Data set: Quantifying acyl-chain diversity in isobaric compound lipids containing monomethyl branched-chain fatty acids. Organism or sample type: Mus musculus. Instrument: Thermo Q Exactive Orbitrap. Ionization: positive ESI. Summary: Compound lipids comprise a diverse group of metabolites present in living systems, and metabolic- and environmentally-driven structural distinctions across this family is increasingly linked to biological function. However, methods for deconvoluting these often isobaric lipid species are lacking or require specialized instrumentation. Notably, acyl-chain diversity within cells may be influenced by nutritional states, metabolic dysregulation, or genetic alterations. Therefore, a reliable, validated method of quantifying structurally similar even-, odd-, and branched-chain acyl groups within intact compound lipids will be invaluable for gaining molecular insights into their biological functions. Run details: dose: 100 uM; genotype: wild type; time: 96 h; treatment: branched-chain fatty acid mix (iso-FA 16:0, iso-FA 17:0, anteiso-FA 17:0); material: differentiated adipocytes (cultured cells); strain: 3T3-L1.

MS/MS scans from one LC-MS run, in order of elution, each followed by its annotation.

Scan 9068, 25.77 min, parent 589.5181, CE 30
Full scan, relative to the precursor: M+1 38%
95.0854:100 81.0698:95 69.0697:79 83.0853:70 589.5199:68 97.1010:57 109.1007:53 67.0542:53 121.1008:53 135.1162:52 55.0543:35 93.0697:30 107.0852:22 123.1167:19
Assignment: Composition C38H69O4+; not identified further. Likely class: Glycerolipids. (p = 0.99).
Peaks: 589.5199 C38H69O4+ (precursor) | 135.1162 C10H15+ | 123.1167 C9H15+ | 121.1008 C9H13+ | 109.1007 C8H13+ | 107.0852 C8H11+ | 97.1010 C7H13+ | 95.0854 C7H11+ | 93.0697 C7H9+ | 83.0853 C6H11+ | 81.0698 C6H9+ | 69.0697 C5H9+ | 67.0542 C5H7+ | 55.0543 C4H7+

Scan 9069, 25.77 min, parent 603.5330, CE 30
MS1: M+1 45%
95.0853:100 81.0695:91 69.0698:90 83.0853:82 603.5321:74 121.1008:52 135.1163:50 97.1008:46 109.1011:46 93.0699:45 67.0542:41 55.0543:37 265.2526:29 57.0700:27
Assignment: Likely formula C39H72O5 ([M+H-H2O]+, ion C39H71O4+). (p = 0.94).
Peaks: 603.5321 C39H71O4+ (precursor) | 265.2526 C18H33O+ | 135.1163 C10H15+ | 121.1008 C9H13+ | 109.1011 C8H13+ | 97.1008 C7H13+ | 95.0853 C7H11+ | 93.0699 C7H9+ | 83.0853 C6H11+ | 81.0695 C6H9+ | 69.0698 C5H9+ | 67.0542 C5H7+ | 57.0700 C4H9+ | 55.0543 C4H7+

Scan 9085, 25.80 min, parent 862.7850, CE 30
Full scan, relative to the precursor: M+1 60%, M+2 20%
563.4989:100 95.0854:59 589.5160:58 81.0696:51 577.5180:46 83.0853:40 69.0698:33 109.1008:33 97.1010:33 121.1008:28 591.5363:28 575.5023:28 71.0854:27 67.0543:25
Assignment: [M+NH4]+ of TG 51:2, C54H100O6 (rule-based lipid annotation).
Peaks: 589.5160 C38H69O4+ | 577.5180 C37H69O4+ | 575.5023 C37H67O4+ | 121.1008 C9H13+ | 109.1008 C8H13+ | 97.1010 C7H13+ | 95.0854 C7H11+ | 83.0853 C6H11+ | 81.0696 C6H9+ | 71.0854 C5H11+ | 69.0698 C5H9+ | 67.0543 C5H7+

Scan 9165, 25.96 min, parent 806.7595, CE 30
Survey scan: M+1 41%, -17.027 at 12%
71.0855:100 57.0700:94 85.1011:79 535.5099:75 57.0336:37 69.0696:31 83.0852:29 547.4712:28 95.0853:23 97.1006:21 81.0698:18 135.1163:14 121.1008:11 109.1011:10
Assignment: Likely formula C51H96O5 ([M+NH4]+, ion C51H100NO5+). (p = 0.92).
Peaks: 135.1163 C10H15+ | 121.1008 C9H13+ | 109.1011 C8H13+ | 97.1006 C7H13+ | 95.0853 C7H11+ | 85.1011 C6H13+ | 83.0852 C6H11+ | 81.0698 C6H9+ | 71.0855 C5H11+ | 69.0696 C5H9+ | 57.0700 C4H9+ | 57.0336 C3H5O+

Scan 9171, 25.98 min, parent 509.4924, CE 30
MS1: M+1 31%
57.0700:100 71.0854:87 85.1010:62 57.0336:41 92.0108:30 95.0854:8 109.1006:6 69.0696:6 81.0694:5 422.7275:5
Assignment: Ion formula probably C33H65O3+. (p = 0.80).
Peaks: 109.1006 C8H13+ | 95.0854 C7H11+ | 85.1010 C6H13+ | 81.0694 C6H9+ | 71.0854 C5H11+ | 69.0696 C5H9+ | 57.0700 C4H9+ | 57.0336 C3H5O+

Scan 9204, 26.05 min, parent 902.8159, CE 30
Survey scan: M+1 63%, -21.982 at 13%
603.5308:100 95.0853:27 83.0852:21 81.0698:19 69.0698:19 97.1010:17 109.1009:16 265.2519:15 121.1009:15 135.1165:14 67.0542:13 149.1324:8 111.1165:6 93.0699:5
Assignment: triacylglycerol; TG 54:3; C57H104O6; [M+NH4]+.
Peaks: 265.2519 C18H33O+ | 149.1324 C11H17+ | 135.1165 C10H15+ | 121.1009 C9H13+ | 111.1165 C8H15+ | 109.1009 C8H13+ | 97.1010 C7H13+ | 95.0853 C7H11+ | 93.0699 C7H9+ | 83.0852 C6H11+ | 81.0698 C6H9+ | 69.0698 C5H9+ | 67.0542 C5H7+

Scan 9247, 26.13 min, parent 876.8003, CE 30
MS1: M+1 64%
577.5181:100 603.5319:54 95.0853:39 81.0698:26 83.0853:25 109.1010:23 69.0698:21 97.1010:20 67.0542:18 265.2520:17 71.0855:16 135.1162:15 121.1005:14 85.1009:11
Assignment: Level 3: TG 52:2 | C55H102O6 | [M+NH4]+.
Peaks: 603.5319 C39H71O4+ | 577.5181 C37H69O4+ | 265.2520 C18H33O+ | 135.1162 C10H15+ | 121.1005 C9H13+ | 109.1010 C8H13+ | 97.1010 C7H13+ | 95.0853 C7H11+ | 85.1009 C6H13+ | 83.0853 C6H11+ | 81.0698 C6H9+ | 71.0855 C5H11+ | 69.0698 C5H9+ | 67.0542 C5H7+

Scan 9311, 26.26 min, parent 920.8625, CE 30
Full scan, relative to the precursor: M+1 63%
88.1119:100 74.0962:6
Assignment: Composition C58H114NO6+; not identified further. Likely class: Glycerolipids. (p = 0.92)

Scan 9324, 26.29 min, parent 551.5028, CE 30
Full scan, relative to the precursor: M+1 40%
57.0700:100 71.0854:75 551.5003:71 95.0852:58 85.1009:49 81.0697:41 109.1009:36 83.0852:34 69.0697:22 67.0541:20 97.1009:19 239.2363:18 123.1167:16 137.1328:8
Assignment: Composition C35H67O4+; not identified further. (p = 1.00).
Peaks: 551.5003 C35H67O4+ (precursor) | 239.2363 C16H31O+ | 137.1328 C10H17+ | 123.1167 C9H15+ | 109.1009 C8H13+ | 97.1009 C7H13+ | 95.0852 C7H11+ | 85.1009 C6H13+ | 83.0852 C6H11+ | 81.0697 C6H9+ | 71.0854 C5H11+ | 69.0697 C5H9+ | 67.0541 C5H7+ | 57.0700 C4H9+

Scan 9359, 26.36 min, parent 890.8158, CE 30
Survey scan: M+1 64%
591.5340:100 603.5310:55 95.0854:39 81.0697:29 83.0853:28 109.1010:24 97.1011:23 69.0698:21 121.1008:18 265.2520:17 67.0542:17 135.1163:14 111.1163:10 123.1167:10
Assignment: Lipid: TG 53:2 (C56H104O6, [M+NH4]+).
Peaks: 603.5310 C39H71O4+ | 591.5340 C38H71O4+ | 265.2520 C18H33O+ | 135.1163 C10H15+ | 123.1167 C9H15+ | 121.1008 C9H13+ | 111.1163 C8H15+ | 109.1010 C8H13+ | 97.1011 C7H13+ | 95.0854 C7H11+ | 83.0853 C6H11+ | 81.0697 C6H9+ | 69.0698 C5H9+ | 67.0542 C5H7+

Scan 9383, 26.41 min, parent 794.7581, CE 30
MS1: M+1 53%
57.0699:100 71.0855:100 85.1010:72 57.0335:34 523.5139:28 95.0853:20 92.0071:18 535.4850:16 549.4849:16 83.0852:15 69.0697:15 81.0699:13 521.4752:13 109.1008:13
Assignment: Likely formula C50H96O5 ([M+NH4]+, ion C50H100NO5+). (p = 0.99).
Peaks: 109.1008 C8H13+ | 95.0853 C7H11+ | 85.1010 C6H13+ | 83.0852 C6H11+ | 81.0699 C6H9+ | 71.0855 C5H11+ | 69.0697 C5H9+ | 57.0699 C4H9+ | 57.0335 C3H5O+

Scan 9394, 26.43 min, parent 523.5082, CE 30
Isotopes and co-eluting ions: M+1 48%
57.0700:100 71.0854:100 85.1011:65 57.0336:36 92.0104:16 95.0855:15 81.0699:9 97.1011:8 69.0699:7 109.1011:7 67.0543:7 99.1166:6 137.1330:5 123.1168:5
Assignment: Ion formula probably C34H67O3+. (p = 0.62).
Peaks: 137.1330 C10H17+ | 123.1168 C9H15+ | 109.1011 C8H13+ | 99.1166 C7H15+ | 97.1011 C7H13+ | 95.0855 C7H11+ | 85.1011 C6H13+ | 81.0699 C6H9+ | 71.0854 C5H11+ | 69.0699 C5H9+ | 67.0543 C5H7+ | 57.0700 C4H9+ | 57.0336 C3H5O+

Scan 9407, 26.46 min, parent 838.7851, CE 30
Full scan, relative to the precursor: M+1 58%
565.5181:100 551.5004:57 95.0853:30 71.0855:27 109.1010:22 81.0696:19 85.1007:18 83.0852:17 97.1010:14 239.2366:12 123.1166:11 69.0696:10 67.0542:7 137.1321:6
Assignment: Lipid: TG 49:0 (C52H100O6, [M+NH4]+).
Peaks: 565.5181 C36H69O4+ | 551.5004 C35H67O4+ | 239.2366 C16H31O+ | 137.1321 C10H17+ | 123.1166 C9H15+ | 109.1010 C8H13+ | 97.1010 C7H13+ | 95.0853 C7H11+ | 85.1007 C6H13+ | 83.0852 C6H11+ | 81.0696 C6H9+ | 71.0855 C5H11+ | 69.0696 C5H9+ | 67.0542 C5H7+

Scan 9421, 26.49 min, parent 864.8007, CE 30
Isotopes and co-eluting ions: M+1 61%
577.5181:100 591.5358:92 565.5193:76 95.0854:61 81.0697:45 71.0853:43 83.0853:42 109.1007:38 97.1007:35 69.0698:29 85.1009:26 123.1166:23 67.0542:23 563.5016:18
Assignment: [M+NH4]+ of TG 51:1, C54H102O6 (rule-based lipid annotation). Sum composition; the individual chains are not resolved.
Peaks: 577.5181 C37H69O4+ | 565.5193 C36H69O4+ | 563.5016 C36H67O4+ | 123.1166 C9H15+ | 109.1007 C8H13+ | 97.1007 C7H13+ | 95.0854 C7H11+ | 85.1009 C6H13+ | 83.0853 C6H11+ | 81.0697 C6H9+ | 71.0853 C5H11+ | 69.0698 C5H9+ | 67.0542 C5H7+

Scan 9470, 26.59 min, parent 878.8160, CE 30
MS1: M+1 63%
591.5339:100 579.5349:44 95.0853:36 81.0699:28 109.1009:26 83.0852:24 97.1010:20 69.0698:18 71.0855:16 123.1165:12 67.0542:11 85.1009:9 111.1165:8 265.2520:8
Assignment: [M+NH4]+ of TG 52:1, C55H104O6 (rule-based lipid annotation).
Peaks: 591.5339 C38H71O4+ | 579.5349 C37H71O4+ | 265.2520 C18H33O+ | 123.1165 C9H15+ | 111.1165 C8H15+ | 109.1009 C8H13+ | 97.1010 C7H13+ | 95.0853 C7H11+ | 85.1009 C6H13+ | 83.0852 C6H11+ | 81.0699 C6H9+ | 71.0855 C5H11+ | 69.0698 C5H9+ | 67.0542 C5H7+

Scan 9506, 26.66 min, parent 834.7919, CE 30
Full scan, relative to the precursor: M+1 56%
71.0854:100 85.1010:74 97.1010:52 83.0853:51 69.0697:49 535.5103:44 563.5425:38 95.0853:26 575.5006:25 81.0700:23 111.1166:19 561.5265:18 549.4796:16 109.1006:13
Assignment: Likely formula C53H100O5 ([M+NH4]+, ion C53H104NO5+). (p = 0.98).
Peaks: 111.1166 C8H15+ | 109.1006 C8H13+ | 97.1010 C7H13+ | 95.0853 C7H11+ | 85.1010 C6H13+ | 83.0853 C6H11+ | 81.0700 C6H9+ | 71.0854 C5H11+ | 69.0697 C5H9+

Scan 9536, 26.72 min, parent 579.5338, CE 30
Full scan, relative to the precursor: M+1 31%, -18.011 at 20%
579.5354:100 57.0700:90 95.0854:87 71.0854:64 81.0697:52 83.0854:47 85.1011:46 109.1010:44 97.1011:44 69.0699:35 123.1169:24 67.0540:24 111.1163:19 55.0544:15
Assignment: Composition C37H71O4+; not identified further. Likely class: Glycerolipids. (p = 1.00).
Peaks: 579.5354 C37H71O4+ (precursor) | 123.1169 C9H15+ | 111.1163 C8H15+ | 109.1010 C8H13+ | 97.1011 C7H13+ | 95.0854 C7H11+ | 85.1011 C6H13+ | 83.0854 C6H11+ | 81.0697 C6H9+ | 71.0854 C5H11+ | 69.0699 C5H9+ | 67.0540 C5H7+ | 57.0700 C4H9+ | 55.0544 C4H7+

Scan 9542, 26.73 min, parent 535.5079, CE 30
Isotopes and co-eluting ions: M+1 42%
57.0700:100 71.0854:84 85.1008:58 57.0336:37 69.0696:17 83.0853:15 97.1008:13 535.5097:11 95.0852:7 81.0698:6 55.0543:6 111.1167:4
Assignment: Precursor ion composition C35H67O3+; no structure assigned.
Peaks: 535.5097 C35H67O3+ (precursor) | 111.1167 C8H15+ | 97.1008 C7H13+ | 95.0852 C7H11+ | 85.1008 C6H13+ | 83.0853 C6H11+ | 81.0698 C6H9+ | 71.0854 C5H11+ | 69.0696 C5H9+ | 57.0700 C4H9+ | 57.0336 C3H5O+ | 55.0543 C4H7+

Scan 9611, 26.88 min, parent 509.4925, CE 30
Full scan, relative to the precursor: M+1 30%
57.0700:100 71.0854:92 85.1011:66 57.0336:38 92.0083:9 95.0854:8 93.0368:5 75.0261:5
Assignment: Ion formula probably C33H65O3+. (p = 0.80).
Peaks: 95.0854 C7H11+ | 85.1011 C6H13+ | 71.0854 C5H11+ | 57.0700 C4H9+ | 57.0336 C3H5O+

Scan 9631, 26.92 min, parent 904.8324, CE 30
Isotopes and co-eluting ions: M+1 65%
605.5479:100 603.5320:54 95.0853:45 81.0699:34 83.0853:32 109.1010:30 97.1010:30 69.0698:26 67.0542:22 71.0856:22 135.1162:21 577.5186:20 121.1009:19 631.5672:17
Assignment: triacylglycerol; TG 54:2; C57H106O6; [M+NH4]+.
Peaks: 605.5479 C39H73O4+ | 603.5320 C39H71O4+ | 577.5186 C37H69O4+ | 135.1162 C10H15+ | 121.1009 C9H13+ | 109.1010 C8H13+ | 97.1010 C7H13+ | 95.0853 C7H11+ | 83.0853 C6H11+ | 81.0699 C6H9+ | 71.0856 C5H11+ | 69.0698 C5H9+ | 67.0542 C5H7+

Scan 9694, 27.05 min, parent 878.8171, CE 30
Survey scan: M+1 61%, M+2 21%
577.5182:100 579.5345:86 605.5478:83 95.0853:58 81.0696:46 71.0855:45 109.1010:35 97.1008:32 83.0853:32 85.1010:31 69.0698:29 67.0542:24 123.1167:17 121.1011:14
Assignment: [M+NH4]+ of TG 52:1, C55H104O6 (rule-based lipid annotation).
Peaks: 605.5478 C39H73O4+ | 579.5345 C37H71O4+ | 577.5182 C37H69O4+ | 123.1167 C9H15+ | 121.1011 C9H13+ | 109.1010 C8H13+ | 97.1008 C7H13+ | 95.0853 C7H11+ | 85.1010 C6H13+ | 83.0853 C6H11+ | 81.0696 C6H9+ | 71.0855 C5H11+ | 69.0698 C5H9+ | 67.0542 C5H7+

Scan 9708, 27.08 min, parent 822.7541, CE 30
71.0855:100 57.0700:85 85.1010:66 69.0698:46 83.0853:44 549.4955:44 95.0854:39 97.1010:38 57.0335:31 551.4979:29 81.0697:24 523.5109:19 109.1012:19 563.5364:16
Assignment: Ion formula probably C51H100NO6+.
Peaks: 563.5364 C37H71O3+ | 109.1012 C8H13+ | 97.1010 C7H13+ | 95.0854 C7H11+ | 85.1010 C6H13+ | 83.0853 C6H11+ | 81.0697 C6H9+ | 71.0855 C5H11+ | 69.0698 C5H9+ | 57.0700 C4H9+ | 57.0335 C3H5O+

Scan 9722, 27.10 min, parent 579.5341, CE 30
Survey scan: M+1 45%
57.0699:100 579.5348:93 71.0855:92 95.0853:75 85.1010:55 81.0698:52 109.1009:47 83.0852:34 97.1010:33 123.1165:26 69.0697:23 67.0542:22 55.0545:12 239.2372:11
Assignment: Composition C37H71O4+; not identified further. Likely class: Glycerolipids. (p = 1.00).
Peaks: 579.5348 C37H71O4+ (precursor) | 239.2372 C16H31O+ | 123.1165 C9H15+ | 109.1009 C8H13+ | 97.1010 C7H13+ | 95.0853 C7H11+ | 85.1010 C6H13+ | 83.0852 C6H11+ | 81.0698 C6H9+ | 71.0855 C5H11+ | 69.0697 C5H9+ | 67.0542 C5H7+ | 57.0699 C4H9+ | 55.0545 C4H7+

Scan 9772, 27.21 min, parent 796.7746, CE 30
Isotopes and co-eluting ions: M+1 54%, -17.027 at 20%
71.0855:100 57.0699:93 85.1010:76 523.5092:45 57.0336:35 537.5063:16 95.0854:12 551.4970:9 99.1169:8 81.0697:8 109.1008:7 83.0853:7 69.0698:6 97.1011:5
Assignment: Likely formula C50H98O5 ([M+NH4]+, ion C50H102NO5+). (p = 0.99).
Peaks: 109.1008 C8H13+ | 99.1169 C7H15+ | 97.1011 C7H13+ | 95.0854 C7H11+ | 85.1010 C6H13+ | 83.0853 C6H11+ | 81.0697 C6H9+ | 71.0855 C5H11+ | 69.0698 C5H9+ | 57.0699 C4H9+ | 57.0336 C3H5O+

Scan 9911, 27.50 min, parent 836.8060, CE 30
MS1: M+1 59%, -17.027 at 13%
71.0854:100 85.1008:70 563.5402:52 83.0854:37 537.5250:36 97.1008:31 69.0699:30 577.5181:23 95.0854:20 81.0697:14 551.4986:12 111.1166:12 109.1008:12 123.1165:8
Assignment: Likely formula C53H102O5 ([M+NH4]+, ion C53H106NO5+). (p = 0.98).
Peaks: 563.5402 C37H71O3+ | 123.1165 C9H15+ | 111.1166 C8H15+ | 109.1008 C8H13+ | 97.1008 C7H13+ | 95.0854 C7H11+ | 85.1008 C6H13+ | 83.0854 C6H11+ | 81.0697 C6H9+ | 71.0854 C5H11+ | 69.0699 C5H9+

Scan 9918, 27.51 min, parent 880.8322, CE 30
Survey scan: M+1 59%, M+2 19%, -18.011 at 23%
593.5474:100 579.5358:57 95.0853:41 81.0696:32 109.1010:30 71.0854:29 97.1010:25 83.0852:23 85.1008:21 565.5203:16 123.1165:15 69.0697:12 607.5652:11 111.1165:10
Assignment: [M+NH4]+ of TG 52:0, C55H106O6 (rule-based lipid annotation).
Peaks: 607.5652 C39H75O4+ | 593.5474 C38H73O4+ | 123.1165 C9H15+ | 111.1165 C8H15+ | 109.1010 C8H13+ | 97.1010 C7H13+ | 95.0853 C7H11+ | 85.1008 C6H13+ | 83.0852 C6H11+ | 81.0696 C6H9+ | 71.0854 C5H11+ | 69.0697 C5H9+

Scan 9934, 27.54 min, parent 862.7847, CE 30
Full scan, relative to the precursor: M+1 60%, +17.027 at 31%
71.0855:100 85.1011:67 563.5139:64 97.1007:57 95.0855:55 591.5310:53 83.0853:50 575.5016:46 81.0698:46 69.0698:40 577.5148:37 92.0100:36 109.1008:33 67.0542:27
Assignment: Lipid: TG 51:2 (C54H100O6, [M+NH4]+).
Peaks: 575.5016 C37H67O4+ | 109.1008 C8H13+ | 97.1007 C7H13+ | 95.0855 C7H11+ | 85.1011 C6H13+ | 83.0853 C6H11+ | 81.0698 C6H9+ | 71.0855 C5H11+ | 69.0698 C5H9+ | 67.0542 C5H7+

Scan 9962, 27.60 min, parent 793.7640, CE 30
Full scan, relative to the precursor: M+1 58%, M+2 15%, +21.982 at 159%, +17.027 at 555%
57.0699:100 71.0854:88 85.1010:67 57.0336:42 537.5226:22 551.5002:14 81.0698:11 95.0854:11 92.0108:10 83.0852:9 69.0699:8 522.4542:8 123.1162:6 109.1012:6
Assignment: Likely formula C51H100O5 ([M+H]+, ion C51H101O5+). (p = 0.92).
Peaks: 551.5002 C35H67O4+ | 537.5226 C35H69O3+ | 123.1162 C9H15+ | 109.1012 C8H13+ | 95.0854 C7H11+ | 85.1010 C6H13+ | 83.0852 C6H11+ | 81.0698 C6H9+ | 71.0854 C5H11+ | 69.0699 C5H9+ | 57.0699 C4H9+ | 57.0336 C3H5O+

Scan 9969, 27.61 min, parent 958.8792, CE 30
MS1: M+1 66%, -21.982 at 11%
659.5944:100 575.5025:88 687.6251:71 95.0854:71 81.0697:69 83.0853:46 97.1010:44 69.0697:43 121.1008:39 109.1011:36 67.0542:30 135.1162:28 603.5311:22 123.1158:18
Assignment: Lipid: TG 58:3 (C61H112O6, [M+NH4]+).
Peaks: 687.6251 C45H83O4+ | 659.5944 C43H79O4+ | 603.5311 C39H71O4+ | 575.5025 C37H67O4+ | 135.1162 C10H15+ | 123.1158 C9H15+ | 121.1008 C9H13+ | 109.1011 C8H13+ | 97.1010 C7H13+ | 95.0854 C7H11+ | 83.0853 C6H11+ | 81.0697 C6H9+ | 69.0697 C5H9+ | 67.0542 C5H7+

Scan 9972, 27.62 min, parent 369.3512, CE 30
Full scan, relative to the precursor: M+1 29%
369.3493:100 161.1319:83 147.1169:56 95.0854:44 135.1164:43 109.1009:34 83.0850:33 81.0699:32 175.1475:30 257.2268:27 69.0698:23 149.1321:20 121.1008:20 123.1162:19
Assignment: Composition C27H45+; not identified further. Likely class: Steroids and steroid derivatives. (p = 1.00).
Peaks: 369.3493 C27H45+ (precursor) | 175.1475 C13H19+ loss of C14H26 | 161.1319 C12H17+ | 149.1321 C11H17+ | 147.1169 C11H15+ | 135.1164 C10H15+ | 123.1162 C9H15+ | 121.1008 C9H13+ | 109.1009 C8H13+ | 95.0854 C7H11+ | 83.0850 C6H11+ | 81.0699 C6H9+ | 69.0698 C5H9+

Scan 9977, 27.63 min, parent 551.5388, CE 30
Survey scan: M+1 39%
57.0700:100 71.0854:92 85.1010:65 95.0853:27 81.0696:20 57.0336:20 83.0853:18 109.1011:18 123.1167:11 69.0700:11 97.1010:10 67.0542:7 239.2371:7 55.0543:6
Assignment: Formula C36H70O3 ([M+H]+), rings plus double bonds: 2. No structure assigned.
Peaks: 239.2371 C16H31O+ | 123.1167 C9H15+ | 109.1011 C8H13+ | 97.1010 C7H13+ | 95.0853 C7H11+ | 85.1010 C6H13+ | 83.0853 C6H11+ | 81.0696 C6H9+ | 71.0854 C5H11+ | 69.0700 C5H9+ | 67.0542 C5H7+ | 57.0700 C4H9+ | 57.0336 C3H5O+ | 55.0543 C4H7+

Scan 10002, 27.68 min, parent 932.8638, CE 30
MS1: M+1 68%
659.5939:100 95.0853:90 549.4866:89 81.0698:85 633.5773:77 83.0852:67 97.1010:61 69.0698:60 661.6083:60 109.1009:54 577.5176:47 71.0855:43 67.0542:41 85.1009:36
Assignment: Lipid: TG 56:2 (C59H110O6, [M+NH4]+).
Peaks: 659.5939 C43H79O4+ | 577.5176 C37H69O4+ | 549.4866 C35H65O4+ | 109.1009 C8H13+ | 97.1010 C7H13+ | 95.0853 C7H11+ | 85.1009 C6H13+ | 83.0852 C6H11+ | 81.0698 C6H9+ | 71.0855 C5H11+ | 69.0698 C5H9+ | 67.0542 C5H7+

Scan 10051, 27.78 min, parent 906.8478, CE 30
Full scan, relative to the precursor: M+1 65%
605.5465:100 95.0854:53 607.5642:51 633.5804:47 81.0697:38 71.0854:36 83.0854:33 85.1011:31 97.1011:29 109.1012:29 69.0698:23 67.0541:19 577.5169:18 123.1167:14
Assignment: [M+NH4]+ of TG 54:1, C57H108O6 (rule-based lipid annotation).
Peaks: 633.5804 C41H77O4+ | 607.5642 C39H75O4+ | 577.5169 C37H69O4+ | 123.1167 C9H15+ | 109.1012 C8H13+ | 97.1011 C7H13+ | 95.0854 C7H11+ | 85.1011 C6H13+ | 83.0854 C6H11+ | 81.0697 C6H9+ | 71.0854 C5H11+ | 69.0698 C5H9+ | 67.0541 C5H7+
